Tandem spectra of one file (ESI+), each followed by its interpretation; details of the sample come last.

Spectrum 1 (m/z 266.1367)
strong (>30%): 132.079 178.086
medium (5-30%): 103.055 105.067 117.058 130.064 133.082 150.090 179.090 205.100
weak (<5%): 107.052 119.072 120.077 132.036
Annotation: The ion is C14H20NO4+. Likely class: Carboxylic acids and derivatives. Estimated probability 0.91. It comes off at 175 s.
Annotated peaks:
103.055 C8H7+
130.064 C9H8N+
132.079 C9H10N+
150.090 C9H12NO+
178.086 C10H12NO2+ loss of C4H8O2

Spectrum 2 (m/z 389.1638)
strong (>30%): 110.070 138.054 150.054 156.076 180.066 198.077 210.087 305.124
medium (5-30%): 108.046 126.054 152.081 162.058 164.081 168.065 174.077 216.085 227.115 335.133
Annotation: Ion C15H25N4O8+, likely [M+H]+ of C15H24N4O8; structure open. Likely class: Peptidomimetics. Estimated probability 0.98. It comes off at 203 s.
Annotated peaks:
110.070 C5H8N3+
126.054 C6H8NO2+
138.054 C7H8NO2+
150.054 C8H8NO2+
152.081 C7H10N3O+
156.076 C6H10N3O2+
164.081 C8H10N3O+
168.065 C8H10NO3+
174.077 C7H12NO4+
180.066 C9H10NO3+
198.077 C9H12NO4+
210.087 C9H12N3O3+
335.133 C15H19N4O5+ loss of 3 H2O
Structure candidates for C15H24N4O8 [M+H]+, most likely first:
O=C(CCNCC(=O)C(O)C(O)C(O)CO)NC(Cc1cnc[nH]1)C(=O)O (in silico) (0.17)
O=C(CCNCC1(O)OC(CO)C(O)C1O)NC(Cc1cnc[nH]1)C(=O)O (in silico) (0.03)
something else (0.80)

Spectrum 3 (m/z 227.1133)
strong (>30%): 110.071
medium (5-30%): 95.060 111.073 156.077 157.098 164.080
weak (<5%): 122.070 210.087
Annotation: Putatively Carnosine (C9H14N4O3, [M+H]+): NCCC(O)=NC(Cc1cnc[nH]1)C(=O)O. Belongs to Organic acids and derivatives / Peptidomimetics. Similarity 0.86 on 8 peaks. It comes off at 204 s.
Annotated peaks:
95.060 C5H7N2+
110.071 C5H8N3+ histidine immonium
122.070 C6H8N3+
156.077 C6H10N3O2+ loss of C3H5NO
164.080 C8H10N3O+ loss of CH5NO2
210.087 C9H12N3O3+ loss of NH3

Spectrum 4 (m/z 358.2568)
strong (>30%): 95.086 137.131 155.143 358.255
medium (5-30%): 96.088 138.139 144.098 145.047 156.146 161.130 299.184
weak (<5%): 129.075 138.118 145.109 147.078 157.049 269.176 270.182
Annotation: The ion is C19H36NO5+. Estimated probability 1.00. It comes off at 272 s.
Annotated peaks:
95.086 C7H11+
137.131 C10H17+
155.143 C10H19O+
157.049 C7H9O4+
269.176 C15H25O4+ loss of C4H11NO
299.184 C16H27O5+ loss of C3H9N
358.255 precursor

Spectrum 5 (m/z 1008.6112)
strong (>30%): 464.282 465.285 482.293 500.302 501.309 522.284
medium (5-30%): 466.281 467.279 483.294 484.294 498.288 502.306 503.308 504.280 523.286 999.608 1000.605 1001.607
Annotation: No annotation. It comes off at 274 s.

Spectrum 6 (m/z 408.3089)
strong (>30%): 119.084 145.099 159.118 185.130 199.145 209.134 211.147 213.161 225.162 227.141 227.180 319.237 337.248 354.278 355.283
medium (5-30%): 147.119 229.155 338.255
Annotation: Ion C24H42NO4+, likely [M+H]+ of C24H41NO4; structure open. Likely class: Steroids and steroid derivatives. Estimated probability 0.87. It comes off at 275 s.
Annotated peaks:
119.084 C9H11+
145.099 C11H13+
159.118 C12H15+
185.130 C14H17+
209.134 C16H17+
211.147 C16H19+
213.161 C16H21+
337.248 C24H33O+ loss of H9NO3
354.278 C24H36NO+ loss of 3 H2O
Structure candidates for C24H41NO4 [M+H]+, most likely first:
CC(CCC(N)=O)C1CCC2C3C(O)CC4CC(O)CCC4(C)C3CC(O)C12C (0.45)
CC(CCC(=O)O)C1CCC2C3C(O)CC4CC(N)CCC4(C)C3CC(O)C12C (0.05)
something else (0.50)

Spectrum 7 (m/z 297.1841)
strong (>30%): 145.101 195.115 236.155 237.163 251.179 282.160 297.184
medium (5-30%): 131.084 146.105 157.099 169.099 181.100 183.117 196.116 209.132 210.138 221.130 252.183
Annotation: The ion is C20H25O2+. Estimated probability 1.00. It comes off at 277 s.
Annotated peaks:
131.084 C10H11+
145.101 C11H13+
181.100 C14H13+
183.117 C14H15+
195.115 C15H15+
209.132 C16H17+ loss of C4H8O2
221.130 C17H17+ loss of C3H8O2
237.163 C18H21+ loss of C2H4O2
251.179 C19H23+ loss of CH2O2
297.184 precursor

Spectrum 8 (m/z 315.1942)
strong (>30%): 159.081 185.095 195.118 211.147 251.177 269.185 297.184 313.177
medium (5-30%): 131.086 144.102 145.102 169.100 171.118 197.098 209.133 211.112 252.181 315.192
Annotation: The ion is C20H27O3+. Estimated probability 1.00. It comes off at 277 s.
Annotated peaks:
131.086 C10H11+
145.102 C11H13+
159.081 C11H11O+
169.100 C13H13+
171.118 C13H15+
185.095 C13H13O+
195.118 C15H15+
197.098 C14H13O+
209.133 C16H17+
211.112 C15H15O+
211.147 C16H19+
251.177 C19H23+ loss of CH2O2 + H2O
297.184 C20H25O2+ loss of H2O
315.192 precursor

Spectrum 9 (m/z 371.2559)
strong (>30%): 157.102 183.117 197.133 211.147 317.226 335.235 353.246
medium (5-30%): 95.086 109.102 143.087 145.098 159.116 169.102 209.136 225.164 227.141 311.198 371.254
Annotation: The ion is C24H35O3+. Likely class: Steroids and steroid derivatives. Estimated probability 1.00. It comes off at 281 s.
Annotated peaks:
95.086 C7H11+
109.102 C8H13+
143.087 C11H11+
157.102 C12H13+
159.116 C12H15+
169.102 C13H13+
183.117 C14H15+
197.133 C15H17+
211.147 C16H19+
225.164 C17H21+
227.141 C16H19O+
311.198 C21H27O2+ loss of C3H8O
317.226 C24H29+ loss of 3 H2O
335.235 C24H31O+ loss of 2 H2O
353.246 C24H33O2+ loss of H2O
371.254 precursor

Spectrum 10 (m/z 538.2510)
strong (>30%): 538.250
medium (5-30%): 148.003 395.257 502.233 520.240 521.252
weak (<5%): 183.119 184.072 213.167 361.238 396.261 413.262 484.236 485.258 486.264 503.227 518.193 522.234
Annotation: C27H33FN7O4+ fits the precursor and fragments; [M+H]+ of C27H32FN7O4. Structure not assigned. It comes off at 285 s.
Annotated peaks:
484.236 C25H31FN5O4+ loss of C2H2N2
502.233 C27H29FN7O2+ loss of 2 H2O
520.240 C27H31FN7O3+ loss of H2O
538.250 precursor

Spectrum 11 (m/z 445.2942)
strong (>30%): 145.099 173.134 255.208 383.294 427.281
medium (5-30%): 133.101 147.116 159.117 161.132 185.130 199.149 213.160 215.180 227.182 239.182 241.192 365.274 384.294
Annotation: The ion is C27H41O5+. Likely class: Steroids and steroid derivatives. Estimated probability 1.00. It comes off at 303 s.
Annotated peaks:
133.101 C10H13+
147.116 C11H15+
159.117 C12H15+
161.132 C12H17+
173.134 C13H17+
199.149 C15H19+
215.180 C16H23+
239.182 C18H23+
241.192 C18H25+
255.208 C19H27+
383.294 C26H39O2+ loss of CH2O3
427.281 C27H39O4+ loss of H2O

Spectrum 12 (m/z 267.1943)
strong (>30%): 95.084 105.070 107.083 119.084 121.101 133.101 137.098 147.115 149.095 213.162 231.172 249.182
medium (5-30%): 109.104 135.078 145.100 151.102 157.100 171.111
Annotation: The ion is C16H27O3+. Estimated probability 0.98. It comes off at 327 s.
Annotated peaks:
95.084 C7H11+
105.070 C8H9+
119.084 C9H11+
121.101 C9H13+
133.101 C10H13+
137.098 C9H13O+
145.100 C11H13+
147.115 C11H15+
149.095 C10H13O+
213.162 C16H21+ loss of 3 H2O
231.172 C16H23O+ loss of 2 H2O
249.182 C16H25O2+ loss of H2O

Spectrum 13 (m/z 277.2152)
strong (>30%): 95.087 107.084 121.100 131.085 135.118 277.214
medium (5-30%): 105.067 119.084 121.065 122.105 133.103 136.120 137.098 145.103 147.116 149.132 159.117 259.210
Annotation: The ion is C18H29O2+. Estimated probability 1.00. It comes off at 359 s.
Annotated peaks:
95.087 C7H11+
107.084 C8H11+
119.084 C9H11+
121.065 C8H9O+
121.100 C9H13+
131.085 C10H11+
135.118 C10H15+
137.098 C9H13O+
147.116 C11H15+
149.132 C11H17+
159.117 C12H15+
277.214 precursor

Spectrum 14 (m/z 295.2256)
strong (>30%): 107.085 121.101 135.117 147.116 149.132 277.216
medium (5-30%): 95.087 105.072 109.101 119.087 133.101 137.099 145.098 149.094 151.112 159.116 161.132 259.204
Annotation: The ion is C18H31O3+. Estimated probability 1.00. It comes off at 359 s.
Annotated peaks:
95.087 C7H11+
107.085 C8H11+
109.101 C8H13+
119.087 C9H11+
121.101 C9H13+
133.101 C10H13+
135.117 C10H15+
147.116 C11H15+
149.094 C10H13O+
149.132 C11H17+
151.112 C10H15O+
159.116 C12H15+
161.132 C12H17+
259.204 C18H27O+ loss of 2 H2O
277.216 C18H29O2+ loss of H2O

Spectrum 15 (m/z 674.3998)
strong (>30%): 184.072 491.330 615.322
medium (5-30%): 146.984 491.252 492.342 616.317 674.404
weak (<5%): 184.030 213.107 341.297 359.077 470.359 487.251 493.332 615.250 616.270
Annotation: The ion is C32H62NNaO10P+. Likely class: Glycerophospholipids. Estimated probability 0.94. It comes off at 380 s.
Annotated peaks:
146.984 C4H4O4P+
213.107 C9H18NaO4+
615.322 C29H53NaO10P+ loss of C3H9N
616.317 C28H52NNaO10P+ loss of C4H10
674.404 precursor

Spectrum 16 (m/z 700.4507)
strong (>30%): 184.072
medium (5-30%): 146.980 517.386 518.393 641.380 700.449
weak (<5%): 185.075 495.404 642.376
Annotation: The ion is C35H68NNaO9P+. Likely class: Glycerophospholipids. Estimated probability 0.98. It comes off at 408 s.
Annotated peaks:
146.980 C2H5NaO4P+
641.380 C32H59NaO9P+ loss of C3H9N
642.376 C31H58NNaO9P+ loss of C4H10
700.449 precursor

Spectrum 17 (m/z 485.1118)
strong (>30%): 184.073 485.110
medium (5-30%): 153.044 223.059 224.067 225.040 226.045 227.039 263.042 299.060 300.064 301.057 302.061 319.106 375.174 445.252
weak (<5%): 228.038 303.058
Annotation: Unknown. It comes off at 428 s.

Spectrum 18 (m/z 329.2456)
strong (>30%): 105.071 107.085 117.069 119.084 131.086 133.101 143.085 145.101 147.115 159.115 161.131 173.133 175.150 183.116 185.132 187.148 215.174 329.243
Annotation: Tentative: FA 22:6 (C22H32O2, [M+H]+). (fatty acid). It comes off at 432 s.
Annotated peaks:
105.071 C8H9+
107.085 C8H11+
117.069 C9H9+
119.084 C9H11+
131.086 C10H11+
133.101 C10H13+
143.085 C11H11+
145.101 C11H13+
147.115 C11H15+
159.115 C12H15+
161.131 C12H17+
173.133 C13H17+
183.116 C14H15+
185.132 C14H17+
187.148 C14H19+
329.243 precursor

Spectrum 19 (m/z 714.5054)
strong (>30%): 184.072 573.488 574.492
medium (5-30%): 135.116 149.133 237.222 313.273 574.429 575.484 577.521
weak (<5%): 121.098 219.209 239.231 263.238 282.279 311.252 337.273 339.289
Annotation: The ion is C39H73NO8P+. Likely class: Glycerophospholipids. Estimated probability 1.00. It comes off at 527 s.
Annotated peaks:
135.116 C10H15+
149.133 C11H17+
237.222 C16H29O+
263.238 C18H31O+
313.273 C19H37O3+
337.273 C21H37O3+
573.488 C37H65O4+
577.521 C37H69O4+

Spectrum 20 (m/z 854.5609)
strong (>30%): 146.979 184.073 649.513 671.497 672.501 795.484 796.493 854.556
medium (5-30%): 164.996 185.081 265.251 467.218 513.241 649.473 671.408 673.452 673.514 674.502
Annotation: Ion C48H82NNaO8P+, likely [M+Na]+ of C48H82NO8P; structure open. Likely class: Glycerophospholipids. Estimated probability 0.95. It comes off at 548 s.
Annotated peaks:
185.081 C9H13O4+
795.484 C45H73NaO8P+ loss of C3H9N
796.493 C44H72NNaO8P+ loss of C4H10
854.556 precursor

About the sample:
Source given for the study: animalia
Instrument: maXis
Preparation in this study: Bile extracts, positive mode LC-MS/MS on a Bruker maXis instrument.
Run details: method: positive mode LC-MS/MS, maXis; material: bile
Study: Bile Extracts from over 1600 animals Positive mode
Tags: Bile Acids, Animals, Bile Salts
Accession: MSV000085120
